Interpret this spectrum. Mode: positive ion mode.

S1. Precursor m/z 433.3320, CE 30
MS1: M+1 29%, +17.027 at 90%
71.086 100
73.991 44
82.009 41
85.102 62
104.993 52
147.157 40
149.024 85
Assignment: Composition C27H45O4+; not identified further. Class: Benzene and substituted derivatives. Retention time: 283 s.
Annotated peaks: 149.024 C8H5O3+; 85.102 C6H13+; 71.086 C5H11+
Structure candidates for C27H44O4 [M+H]+, most likely first: CC(C)CCCCCCCOC(=O)c1ccccc1C(=O)OCCCCCCC(C)C, p=11%; CCCCC(CC)COC(=O)c1ccccc1C(=O)OCCCCCCCCC(C)C, p=11%; 2-O-decyl 1-O-nonyl benzene-1,2-dicarboxylate, CCCCCCCCCCOC(=O)c1ccccc1C(=O)OCCCCCCCCC, p=11%; 2-O-(8-methylnonyl) 1-O-nonyl benzene-1,2-dicarboxylate, CCCCCCCCCOC(=O)c1ccccc1C(=O)OCCCCCCCC(C)C, p=6%; CC(C)CCCCCCCCOC(=O)c1ccccc1C(=O)OCCCCCC(C)C, p=5%; something else, p=56%

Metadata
Sample origin: Homo sapiens
Mass spectrometer: Thermo Q Exactive Orbitrap
Material: whole blood
Clinical group: healthy control
Method: reversed-phase C18, positive mode
Extract: methanol
Run details: disease state: Healthy control; sample source: Whole blood
Dataset: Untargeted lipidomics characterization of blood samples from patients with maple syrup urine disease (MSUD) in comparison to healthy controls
